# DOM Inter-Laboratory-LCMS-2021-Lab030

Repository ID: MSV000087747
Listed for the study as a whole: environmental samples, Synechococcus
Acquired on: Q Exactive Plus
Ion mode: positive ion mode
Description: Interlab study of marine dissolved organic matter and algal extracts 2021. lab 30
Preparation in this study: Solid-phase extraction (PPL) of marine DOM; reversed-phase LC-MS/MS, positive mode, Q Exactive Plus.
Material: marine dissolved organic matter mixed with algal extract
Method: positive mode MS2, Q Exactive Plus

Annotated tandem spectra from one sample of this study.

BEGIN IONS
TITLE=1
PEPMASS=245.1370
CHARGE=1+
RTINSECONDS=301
245.1364 100 precursor
83.0850 68 C6H11+ (C6H10O5 lost)
121.1004 51 C9H13+ (C3H8O5 lost)
111.0798 44 C7H11O+ (C5H10O4 lost)
151.1109 44 C10H15O+ (C2H6O4 lost)
109.1005 35 C8H13+ (C4H8O5 lost)
163.1106 34 C11H15O+ (CH6O4 lost)
227.1258 30 C12H19O4+ (H2O lost)
157.0851 30 C8H13O3+ (C4H8O2 lost)
170.0883 28
189.1112 27 C9H17O4+ (C3H4O lost)
139.0747 25 C8H11O2+ (C4H10O3 lost)
139.1111 24 C9H15O+ (C3H6O4 lost)
167.1056 23 C10H15O2+ (C2H6O3 lost)
133.1003 23 C10H13+ (C2H8O5 lost)
93.0693 22 C7H9+ (C5H12O5 lost)
123.1161 21 C9H15+ (C3H6O5 lost)
81.0694 21 C6H9+ (C6H12O5 lost)
107.0848 21 C8H11+ (C4H10O5 lost)
175.0956 20 C8H15O4+ (C4H6O lost)
195.1006 19 C11H15O3+ (CH6O2 lost)
69.0696 19 C5H9+ (C7H12O5 lost)
END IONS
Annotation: Ion C12H21O5+, likely [M+H]+ of C12H20O5; structure open. (p = 0.86)

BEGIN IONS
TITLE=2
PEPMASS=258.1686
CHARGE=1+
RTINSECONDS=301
223.1315 100 C13H19O3+ (H2O + NH3 lost)
205.1212 63 C13H17O2+ (2 H2O + NH3 lost)
163.1107 38 C11H15O+ (C2H9NO3 lost)
99.0435 23 C5H7O2+ (C8H17NO2 lost)
241.1419 21 C13H21O4+ (NH3 lost)
95.0487 15 C6H7O+ (C7H17NO3 lost)
187.1108 14 C13H15O+ (H9NO3 lost)
145.1003 12 C11H13+ (C2H11NO4 lost)
147.0795 12 C10H11O+ (C3H13NO3 lost)
241.1054 11
159.1160 11 C12H15+ (CH9NO4 lost)
121.0641 10 C8H9O+ (C5H15NO3 lost)
183.1003 7 C10H15O3+ (C3H9NO lost)
181.0849 7 C10H13O3+ (C3H11NO lost)
125.0590 7 C7H9O2+ (C6H15NO2 lost)
165.0901 6 C10H13O2+ (C3H11NO2 lost)
119.0847 6 C9H11+ (C4H13NO4 lost)
166.0948 6
97.0642 5 C6H9O+ (C7H15NO3 lost)
177.1262 5 C12H17O+ (CH7NO3 lost)
109.0641 5 C7H9O+ (C6H15NO3 lost)
123.0796 5 C8H11O+ (C5H13NO3 lost)
END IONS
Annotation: Composition C13H24NO4+; not identified further. (p = 1.00)

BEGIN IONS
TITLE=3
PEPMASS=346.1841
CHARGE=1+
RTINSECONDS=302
293.1365 100 C16H21O5+ (2 H2O + NH3 lost)
167.0693 77 C9H11O3+ (C7H17NO4 lost)
149.0590 75 C9H9O2+ (C7H19NO5 lost)
261.1111 72 C15H17O4+ (CH11NO3 lost)
300.2305 62
311.1471 58 C16H23O6+ (H2O + NH3 lost)
283.1522 55 C15H23O5+ (CH5NO2 lost)
163.0744 54 C10H11O2+ (C6H17NO5 lost)
283.1163 45 C14H19O6+ (C2H9NO lost)
153.0538 44 C8H9O3+ (C8H19NO4 lost)
311.1110 43
181.0849 39 C10H13O3+ (C6H15NO4 lost)
233.1162 36 C14H17O3+ (C2H11NO4 lost)
279.1204 35 C15H19O5+ (CH9NO2 lost)
265.1418 33 C15H21O4+ (CH7NO3 lost)
251.1264 33 C14H19O4+ (C2H9NO3 lost)
229.1808 30
251.0894 30 C13H15O5+ (C3H13NO2 lost)
115.0383 29 C5H7O3+
247.1319 26 C15H19O3+ (CH9NO4 lost)
107.0485 23 C7H7O+
275.1260 23 C16H19O4+ (H9NO3 lost)
END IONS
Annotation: Ion C16H28NO7+, likely [M+NH4]+ of C16H24O7; structure open. (p = 0.98)

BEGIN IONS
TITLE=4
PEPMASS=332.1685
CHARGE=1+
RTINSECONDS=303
169.0850 100 C9H13O3+ (C6H13NO4 lost)
167.1057 33 C10H15O2+ (C5H11NO5 lost)
227.1263 31 C12H19O4+ (C3H7NO3 lost)
237.1107 30 C13H17O4+ (C2H9NO3 lost)
111.0434 27 C6H7O2+
191.1056 26 C12H15O2+ (C3H11NO5 lost)
109.0642 25 C7H9O+
209.1159 25 C12H17O3+ (C3H9NO4 lost)
255.1210 24 C13H19O5+ (C2H7NO2 lost)
101.0592 17 C5H9O2+
219.1005 17 C13H15O3+ (C2H11NO4 lost)
297.1317 15 C15H21O6+ (H2O + NH3 lost)
315.1417 12 C15H23O7+ (NH3 lost)
269.1372 11 C14H21O5+ (CH5NO2 lost)
121.1006 9 C9H13+
123.0796 8 C8H11O+
149.0956 8 C10H13O+ (C5H13NO6 lost)
173.0950 7 C12H13O+ (C3H13NO6 lost)
297.1678 7
265.1062 6 C14H17O5+ (CH9NO2 lost)
141.0902 6 C8H13O2+ (C7H13NO5 lost)
139.1110 6 C9H15O+ (C6H11NO6 lost)
END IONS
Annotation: Ion C15H26NO7+, likely [M+NH4]+ of C15H22O7; structure open. (p = 0.99)

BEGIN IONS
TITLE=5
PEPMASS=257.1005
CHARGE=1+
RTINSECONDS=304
193.0486 100 C10H9O4+ (C2H8O2 lost)
225.0745 73 C11H13O5+ (CH4O lost)
121.0641 59 C8H9O+ (C4H8O5 lost)
165.0537 48 C9H9O3+ (C3H8O3 lost)
207.0641 39 C11H11O4+ (CH6O2 lost)
165.0901 29 C10H13O2+ (C2H4O4 lost)
137.0591 25 C8H9O2+ (C4H8O4 lost)
179.0694 25 C10H11O3+ (C2H6O3 lost)
149.0589 23 C9H9O2+ (C3H8O4 lost)
147.0432 22 C9H7O2+ (C3H10O4 lost)
147.0796 22 C10H11O+ (C2H6O5 lost)
93.0694 19 C7H9+ (C5H8O6 lost)
175.0380 18 C10H7O3+ (C2H10O3 lost)
193.0849 17 C11H13O3+ (CH2O2 + H2O lost)
211.0586 13 C10H11O5+ (C2H6O lost)
179.1055 13 C11H15O2+ (CH2O4 lost)
55.0179 13 C3H3O+
239.1262 13
243.0850 12 C11H15O6+ (CH2 lost)
151.0746 11 C9H11O2+ (C3H6O4 lost)
119.0849 10 C9H11+ (C3H6O6 lost)
175.0743 10 C11H11O2+ (CH6O4 lost)
END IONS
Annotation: Ion C12H17O6+, likely [M+H]+ of C12H16O6; structure open. (p = 0.98)

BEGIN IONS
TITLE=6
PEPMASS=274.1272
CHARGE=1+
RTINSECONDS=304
225.0744 100 C11H13O5+ (CH7NO lost)
239.1263 92
193.0485 65 C10H9O4+ (C2H11NO2 lost)
257.1006 44 C12H17O6+ (NH3 lost)
207.0641 29 C11H11O4+ (CH9NO2 lost)
193.1213 26
221.1158 26
121.1004 25 C9H13+ (C3H7NO6 lost)
121.0641 24 C8H9O+ (C4H11NO5 lost)
165.0536 22 C9H9O3+ (C3H11NO3 lost)
203.1055 22
243.0849 18 C11H15O6+ (CH5N lost)
179.1056 18 C11H15O2+ (CH5NO4 lost)
256.2047 17
179.0694 16 C10H11O3+ (C2H9NO3 lost)
257.1365 15
149.0589 14 C9H9O2+ (C3H11NO4 lost)
211.1317 13
175.1106 12
137.0591 11 C8H9O2+ (C4H11NO4 lost)
225.1071 10
211.0588 9 C10H11O5+ (C2H9NO lost)
END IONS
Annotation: Ion C12H20NO6+, likely [M+NH4]+ of C12H16O6; structure open. (p = 0.98)

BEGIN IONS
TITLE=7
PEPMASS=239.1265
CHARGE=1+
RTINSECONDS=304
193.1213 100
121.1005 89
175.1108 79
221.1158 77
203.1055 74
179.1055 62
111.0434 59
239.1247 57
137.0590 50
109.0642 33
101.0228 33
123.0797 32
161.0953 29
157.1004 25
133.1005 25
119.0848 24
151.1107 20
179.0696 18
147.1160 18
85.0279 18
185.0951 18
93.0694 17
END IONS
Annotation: No confident match or formula.

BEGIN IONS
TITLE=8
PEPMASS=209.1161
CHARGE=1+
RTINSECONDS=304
191.1056 100 C12H15O2+ (H2O lost)
209.1156 99 precursor
163.1108 74 C11H15O+ (CH2O2 lost)
145.1004 57 C11H13+ (CH2O2 + H2O lost)
149.0954 35 C10H13O+ (C2H4O2 lost)
173.0952 28 C12H13O+ (2 H2O lost)
91.0537 26 C7H7+ (C5H10O3 lost)
107.0850 16 C8H11+ (C4H6O3 lost)
109.0642 16 C7H9O+ (C5H8O2 lost)
135.0434 15 C8H7O2+ (C4H10O lost)
149.0591 14 C9H9O2+ (C3H8O lost)
93.0693 14 C7H9+ (C5H8O3 lost)
121.1005 14 C9H13+ (C3H4O3 lost)
105.0693 12 C8H9+ (C4H8O3 lost)
131.0848 12 C10H11+ (C2H6O3 lost)
135.0797 11 C9H11O+ (C3H6O2 lost)
121.0641 10 C8H9O+ (C4H8O2 lost)
83.0487 9 C5H7O+ (C7H10O2 lost)
71.0488 8 C4H7O+ (C8H10O2 lost)
135.1161 8 C10H15+ (C2H2O3 lost)
107.0485 7 C7H7O+ (C5H10O2 lost)
119.0849 6 C9H11+ (C3H6O3 lost)
END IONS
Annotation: Composition C12H17O3+; not identified further. (p = 1.00) May be an in-source fragment of 4.

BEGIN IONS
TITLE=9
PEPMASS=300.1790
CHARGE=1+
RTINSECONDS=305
139.0746 100 C8H11O2+ (C7H15NO3 lost)
265.1419 12 C15H21O4+ (H2O + NH3 lost)
283.1523 9 C15H23O5+ (NH3 lost)
111.0798 9 C7H11O+ (C8H15NO4 lost)
109.0642 9 C7H9O+ (C8H17NO4 lost)
156.0644 8 C7H10NO3+ (C8H16O2 lost)
97.0643 8 C6H9O+
99.0435 6 C5H7O2+
283.1161 6
265.1059 5
81.0695 5 C6H9+
247.1315 5 C15H19O3+ (2 H2O + NH3 lost)
169.0849 5 C9H13O3+ (C6H13NO2 lost)
232.1529 4 C11H22NO4+ (C4H4O lost)
115.0747 4
101.0592 4
237.1109 4
247.1686 3
163.1107 3
END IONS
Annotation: Ion C15H26NO5+, likely [M+NH4]+ of C15H22O5; structure open. (p = 0.97)

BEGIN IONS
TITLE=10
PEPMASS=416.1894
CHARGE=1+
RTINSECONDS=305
245.1005 100 C11H17O6+ (C8H13NO3 lost)
155.0693 73 C8H11O3+
195.0641 31 C10H11O4+
137.0590 27 C8H9O2+
227.0897 22 C11H15O5+ (C8H15NO4 lost)
213.0744 17 C10H13O5+
111.0434 16 C6H7O2+
381.1522 15 C19H25O8+ (H2O + NH3 lost)
167.0694 15 C9H11O3+
399.1632 15 C19H27O9+ (NH3 lost)
127.0746 8 C7H11O2+
398.2665 8
149.0590 8 C9H9O2+
109.0642 8 C7H9O+
81.0695 8 C6H9+
363.1410 7 C19H23O7+ (2 H2O + NH3 lost)
349.1251 7
177.0534 6 C10H9O3+
416.1945 5
335.1474 5 C18H23O6+ (CH7NO3 lost)
367.1358 5 C18H23O8+ (CH7NO lost)
353.1599 5
END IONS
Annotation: Ion C19H30NO9+, likely [M+NH4]+ of C19H26O9; structure open. (p = 0.99)

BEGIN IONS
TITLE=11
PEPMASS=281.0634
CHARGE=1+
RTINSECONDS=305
221.9900 100 C10H9BrN+ (C3H9N lost)
281.0635 27 precursor
60.0807 19 C3H10N+
143.0722 7
111.0434 3
END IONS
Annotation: Composition C13H18BrN2+; not identified further. (p = 0.99).
Chance of each structure for C13H18BrN2 [M]+: 2-(5-bromo-1H-indol-3-yl)ethyl-trimethylazanium, C[N+](C)(C)CCc1c[nH]c2ccc(Br)cc12, p=7%; C[N+](C)(C)CCc1c[nH]c2cc(Br)ccc12 (in silico), p=6%; not listed, p=87%

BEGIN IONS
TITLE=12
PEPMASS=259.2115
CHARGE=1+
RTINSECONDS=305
259.2114 100 precursor
168.1373 84 C10H18NO+ (C2H9N3O lost)
114.0655 83 C4H8N3O+ (C8H19NO lost)
60.0555 70
210.1589 36 C11H20N3O+ (CH7NO lost)
200.1633 32 C11H22NO2+ (CH5N3 lost)
191.1055 22
114.1271 19 C7H16N+ (C5H11N3O2 lost)
84.0439 14 C4H6NO+ (C8H21N3O lost)
173.0950 9
242.1849 8 C12H24N3O2+ (NH3 lost)
209.1153 8
145.1005 6
209.0803 5
97.1006 5 C7H13+ (C5H14N4O2 lost)
72.0440 5 C3H6NO+ (C9H21N3O lost)
99.0437 5 C5H7O2+ (C7H20N4 lost)
107.0486 4 C7H7O+ (C5H20N4O lost)
163.1112 4
55.0179 4 C3H3O+
121.0640 4 C8H9O+ (C4H18N4O lost)
149.0591 4
END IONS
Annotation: C12H27N4O2+ fits the precursor and fragments; [M+H]+ of C12H26N4O2. Structure not assigned.

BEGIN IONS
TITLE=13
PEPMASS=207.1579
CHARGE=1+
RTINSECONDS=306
89.0592 100 C4H9O2+ (C6H14O2 lost)
57.0699 21 C4H9+ (C6H14O4 lost)
101.0956 18 C6H13O+ (C4H10O3 lost)
55.0543 11 C4H7+ (C6H16O4 lost)
133.0852 11 C6H13O3+ (C4H10O lost)
147.0797 7
151.0956 7 C6H15O4+ (C4H8 lost)
161.0951 6
83.0851 6 C6H11+ (C4H12O4 lost)
119.0848 6 C9H11+ (CH12O4 lost)
189.0898 5
73.0644 4
179.1057 4
133.1001 3
165.0900 3
147.1160 3
END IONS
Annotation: Composition C10H23O4+; not identified further. Class: Organooxygen compounds. (p = 1.00)

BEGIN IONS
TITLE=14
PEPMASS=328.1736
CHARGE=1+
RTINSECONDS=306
296.1474 100 C15H22NO5+ (CH4O lost)
293.1363 49 C16H21O5+ (H2O + NH3 lost)
222.1112 49 C12H16NO3+ (C4H10O3 lost)
311.1474 30 C16H23O6+ (NH3 lost)
268.1534 20 C14H22NO4+ (C2H4O2 lost)
310.1906 18
264.1218 17 C14H18NO4+ (C2H8O2 lost)
180.1373 15 C11H18NO+ (C5H8O5 lost)
193.0850 15 C11H13O3+ (C5H13NO3 lost)
247.1311 14 C15H19O3+ (CH7NO3 lost)
275.1267 13 C16H19O4+ (2 H2O + NH3 lost)
265.1423 12 C15H21O4+ (CH5NO2 lost)
141.0363 11
278.1643 10
311.1107 9
296.1129 8
205.1216 8 C13H17O2+ (C3H9NO4 lost)
97.0103 7
251.1272 7 C14H19O4+ (C2H7NO2 lost)
142.0394 7
128.0699 7 C6H10NO2+
265.1051 7 C14H17O5+ (C2H9NO lost)
END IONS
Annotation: Composition C16H26NO6+; not identified further. (p = 0.90)

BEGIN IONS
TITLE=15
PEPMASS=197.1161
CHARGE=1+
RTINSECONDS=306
155.1057 100 C9H15O2+ (C2H2O lost)
197.1161 94 precursor
137.0954 89 C9H13O+ (C2H4O2 lost)
179.1056 89 C11H15O2+ (H2O lost)
151.1109 63 C10H15O+ (CH2O2 lost)
121.0641 60 C8H9O+ (C3H8O2 lost)
165.0901 49 C10H13O2+ (CH4O lost)
123.0797 45 C8H11O+ (C3H6O2 lost)
109.1006 43 C8H13+ (C3H4O3 lost)
133.1005 31 C10H13+ (CH2O2 + H2O lost)
123.0433 31 C7H7O2+ (C4H10O lost)
95.0850 30 C7H11+ (C4H6O3 lost)
119.0848 26 C9H11+ (C2H6O3 lost)
109.0641 20 C7H9O+ (C4H8O2 lost)
169.1214 20 C10H17O2+ (CO lost)
93.0693 18 C7H9+ (C4H8O3 lost)
81.0695 18 C6H9+ (C5H8O3 lost)
137.0592 17 C8H9O2+ (C3H8O lost)
161.0951 16 C11H13O+ (2 H2O lost)
71.0488 16 C4H7O+ (C7H10O2 lost)
107.0849 15 C8H11+ (C3H6O3 lost)
95.0486 14 C6H7O+ (C5H10O2 lost)
END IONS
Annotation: Composition C11H17O3+; not identified further. (p = 1.00)

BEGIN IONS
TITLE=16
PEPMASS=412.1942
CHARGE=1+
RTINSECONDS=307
377.1571 100 C20H25O7+ (H2O + NH3 lost)
395.1718 56
331.1518 53 C19H23O5+ (CH7NO3 lost)
359.1464 49 C20H23O6+ (2 H2O + NH3 lost)
349.1624 39 C19H25O6+ (CH5NO2 lost)
317.1362 29 C18H21O5+ (C2H9NO3 lost)
377.1187 28
313.1412 27 C19H21O4+ (CH9NO4 lost)
299.1259 24 C18H19O4+ (C2H11NO4 lost)
285.1465 22 C18H21O3+ (C2H9NO5 lost)
412.1971 22 precursor
271.1306 22 C17H19O3+ (C3H11NO5 lost)
395.1290 21
335.1471 17 C18H23O6+ (C2H7NO2 lost)
349.1250 16
345.1316 16 C19H21O6+ (CH9NO2 lost)
289.1414 15 C17H21O4+ (C3H9NO4 lost)
257.1160 15
303.1206 14 C17H19O5+ (C3H11NO3 lost)
341.1365 14 C20H21O5+ (H9NO3 lost)
303.1573 13 C18H23O4+ (C2H7NO4 lost)
243.1358 13 C16H19O2+ (C4H11NO6 lost)
END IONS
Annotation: Ion C20H30NO8+, likely [M+NH4]+ of C20H26O8; structure open. (p = 0.95)

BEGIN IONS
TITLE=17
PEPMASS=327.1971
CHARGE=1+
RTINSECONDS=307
327.1978 100 precursor
141.0361 40 C7H9OS+ (C11H22O2 lost)
309.1867 37 C18H29O2S+ (H2O lost)
111.0257 23 C6H7S+
277.1614 22 C17H25OS+ (CH6O2 lost)
173.0621 21 C8H13O2S+ (C10H18O lost)
97.0101 21 C5H5S+
241.1239 19 C13H21O2S+ (C5H10O lost)
171.0464 19 C8H11O2S+ (C10H20O lost)
249.1661 18 C16H25S+ (C2H6O3 lost)
145.1005 18 C11H13+ (C7H18O3S lost)
113.0413 16 C6H9S+
235.1506 15 C15H23S+ (C3H8O3 lost)
107.0850 14 C8H11+
95.0849 14 C7H11+
131.0849 14 C10H11+ (C8H20O3S lost)
123.1161 14 C9H15+
295.1703 13 C17H27O2S+ (CH4O lost)
215.1786 13 C16H23+ (C2H8O3S lost)
201.1629 12 C15H21+ (C3H10O3S lost)
133.1005 12 C10H13+ (C8H18O3S lost)
81.0695 11 C6H9+
END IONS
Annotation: Composition C18H31O3S+; not identified further. (p = 0.97)

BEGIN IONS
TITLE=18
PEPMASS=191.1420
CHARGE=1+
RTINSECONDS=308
133.1005 100 C10H13+ (C3H6O lost)
147.1160 71 C11H15+ (C2H4O lost)
191.1419 42 precursor
135.0797 40 C9H11O+ (C4H8 lost)
173.1316 23 C13H17+ (H2O lost)
105.0693 16 C8H9+ (C5H10O lost)
85.0643 16 C5H9O+ (C8H10 lost)
149.1317 14 C11H17+ (C2H2O lost)
119.0849 11 C9H11+ (C4H8O lost)
131.0848 6 C10H11+ (C3H8O lost)
145.1002 6 C11H13+ (C2H6O lost)
107.0849 4 C8H11+ (C5H8O lost)
173.0951 4
91.0536 3
134.1037 3
121.1006 3
END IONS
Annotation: Composition C13H19O+; not identified further. (p = 1.00)

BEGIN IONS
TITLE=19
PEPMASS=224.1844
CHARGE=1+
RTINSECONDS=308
89.0592 100 C4H9O2+ (piece *CCOCCO)
207.1580 38 C10H23O4+ (NH3 lost)
151.0957 34 C6H15O4+ (piece *OCCOCCOCCO)
133.0852 30
101.0956 24 C6H13O+ (piece *CCOCCCC)
193.0849 22
145.1215 15 C8H17O2+ (piece *CCOCCOCCCC)
115.0383 14
165.0901 13
57.0699 11 C4H9+ (piece *CCCC)
55.0543 8 C4H7+ (C6H19NO4 lost)
165.0539 7
179.1058 7
93.0693 6 C7H9+ (C3H17NO4 lost)
207.1005 6
192.1007 5
83.0850 5 C6H11+ (C4H15NO4 lost)
147.0794 4
121.0640 4
137.0954 4
119.0849 4 C9H11+ (CH15NO4 lost)
109.0642 4
END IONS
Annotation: Triethylene glycol monobutyl ether, CCCCOCCOCCOCCO; C10H22O4, [M+NH4]+. No standard was run. Class: Organooxygen compounds. (p = 0.90).
Chance of each structure for C10H22O4 [M+NH4]+: Triethylene glycol monobutyl ether, CCCCOCCOCCOCCO, p=90%; not listed, p=10%

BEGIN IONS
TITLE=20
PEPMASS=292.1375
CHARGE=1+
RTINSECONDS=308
111.0434 100 C6H7O2+ (C6H15NO5 lost)
143.0695 88 C7H11O3+ (C5H11NO4 lost)
171.0642 87 C8H11O4+ (C4H11NO3 lost)
243.0845 7 C11H15O6+ (CH7NO lost)
87.0437 5 C4H7O2+
232.0946 5
229.0693 4 C10H13O6+ (C2H9NO lost)
139.0380 4
260.1250 4
274.1065 3
274.1411 3
END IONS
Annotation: Ion C12H22NO7+, likely [M+NH4]+ of C12H18O7; structure open. (p = 0.97)

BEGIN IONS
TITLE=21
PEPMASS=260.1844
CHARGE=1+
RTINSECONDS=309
115.0383 100 C5H7O3+ (C8H19NO lost)
193.0849 96
129.0903 57 C7H13O2+ (C6H13NO2 lost)
225.1110 51
243.1578 47 C13H23O4+ (NH3 lost)
165.0901 39 C10H13O2+ (C3H13NO2 lost)
109.1006 36 C8H13+ (C5H13NO4 lost)
113.0590 34 C6H9O2+ (C7H17NO2 lost)
127.1110 33 C8H15O+ (C5H11NO3 lost)
101.0592 30 C5H9O2+ (C8H17NO2 lost)
211.0953 21
243.1213 21
225.1461 20
207.1369 17 C13H19O2+ (2 H2O + NH3 lost)
127.0748 15 C7H11O2+ (C6H15NO2 lost)
69.0696 15 C5H9+ (C8H17NO4 lost)
83.0850 15 C6H11+ (C7H15NO4 lost)
99.0435 13 C5H7O2+ (C8H19NO2 lost)
165.1265 12 C11H17O+ (C2H9NO3 lost)
111.0798 12 C7H11O+ (C6H15NO3 lost)
128.0781 12
169.0848 10
END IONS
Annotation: Ion C13H26NO4+, likely [M+NH4]+ of C13H22O4; structure open. (p = 0.90)

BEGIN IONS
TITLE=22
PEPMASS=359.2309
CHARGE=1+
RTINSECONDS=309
359.2308 100 precursor
205.1325 68 C12H17N2O+ (C9H14O2 lost)
149.0953 24 C10H13O+
161.0952 18 C11H13O+ (C10H18N2O2 lost)
133.1004 17 C10H13+
164.1060 17 C10H14NO+ (C11H17NO2 lost)
135.0797 15 C9H11O+
196.1323 13 C11H18NO2+ (C10H13NO lost)
122.0958 12 C8H12N+
107.0849 12 C8H11+
176.1061 11 C11H14NO+ (C10H17NO2 lost)
85.0391 9 C3H5N2O+
178.1217 7 C11H16NO+ (C10H15NO2 lost)
251.1379 7 C13H19N2O3+ (C8H12 lost)
146.0957 6 C10H12N+
160.1112 6 C11H14N+ (C10H17NO3 lost)
97.0391 6 C4H5N2O+
93.0695 6 C7H9+
121.1004 5 C9H13+
105.0694 5 C8H9+
125.0703 4 C6H9N2O+
91.0538 4 C7H7+
END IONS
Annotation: Composition C21H31N2O3+; not identified further. (p = 0.93)

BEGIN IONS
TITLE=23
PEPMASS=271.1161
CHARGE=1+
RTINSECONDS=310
157.0487 100 C7H9O4+ (C6H10O2 lost)
115.0747 36 C6H11O2+ (C7H8O4 lost)
55.0543 17 C4H7+
73.0644 15 C4H9O+ (C9H10O5 lost)
139.0383 9 C7H7O3+ (C6H12O3 lost)
193.0851 6 C11H13O3+ (C2H6O3 lost)
83.0487 5 C5H7O+ (C8H12O5 lost)
161.0589 4
221.0793 3
END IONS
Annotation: Ion C13H19O6+, likely [M+H]+ of C13H18O6; structure open. (p = 0.88)

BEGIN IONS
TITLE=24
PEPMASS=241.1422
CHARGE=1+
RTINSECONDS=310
205.1213 100 C13H17O2+ (2 H2O lost)
107.0850 78 C8H11+ (C5H10O4 lost)
223.1312 71 C13H19O3+ (H2O lost)
163.1108 69 C11H15O+ (C2H6O3 lost)
125.0954 64 C8H13O+ (C5H8O3 lost)
177.1264 54 C12H17O+ (CH2O2 + H2O lost)
209.0797 50
181.0852 50 C10H13O3+ (C3H8O lost)
123.0798 45 C8H11O+ (C5H10O3 lost)
181.1211 45 C11H17O2+ (C2H4O2 lost)
105.0694 43 C8H9+ (C5H12O4 lost)
109.0642 40 C7H9O+ (C6H12O3 lost)
119.0849 38 C9H11+ (C4H10O4 lost)
191.1056 38 C12H15O2+ (CH6O2 lost)
159.1160 35 C12H15+ (CH6O4 lost)
121.1004 34 C9H13+ (C4H8O4 lost)
113.0590 33 C6H9O2+ (C7H12O2 lost)
165.0900 32 C10H13O2+ (C3H8O2 lost)
241.1400 32 precursor
195.1002 28 C11H15O3+ (C2H6O lost)
145.1003 25 C11H13+ (C2H8O4 lost)
195.1369 25 C12H19O2+ (CH2O2 lost)
END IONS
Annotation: Ion C13H21O4+, likely [M+H]+ of C13H20O4; structure open. (p = 0.84)

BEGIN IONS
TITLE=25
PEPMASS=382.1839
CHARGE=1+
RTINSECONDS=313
347.1469 100 C19H23O6+ (H2O + NH3 lost)
365.1575 92 C19H25O7+ (NH3 lost)
301.1416 44 C18H21O4+ (CH7NO3 lost)
329.1364 43 C19H21O5+ (2 H2O + NH3 lost)
382.1866 38 precursor
319.1527 36 C18H23O5+ (CH5NO2 lost)
241.1213 18 C16H17O2+ (C3H11NO5 lost)
255.1363 18 C17H19O2+ (C2H9NO5 lost)
365.1198 17
347.1096 17
287.1264 16 C17H19O4+ (C2H9NO3 lost)
283.1310 15 C18H19O3+ (CH9NO4 lost)
273.1471 15 C17H21O3+ (C2H7NO4 lost)
319.1159 15 C17H19O6+ (C2H9NO lost)
365.1950 15
269.1152 14 C17H17O3+ (C2H11NO4 lost)
347.1833 14
329.1739 14
259.1314 14 C16H19O3+ (C3H9NO4 lost)
305.1373 13 C17H21O5+ (C2H7NO2 lost)
245.1156 13 C15H17O3+ (C4H11NO4 lost)
364.1752 13
END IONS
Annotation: Composition C19H28NO7+; not identified further. (p = 1.00)
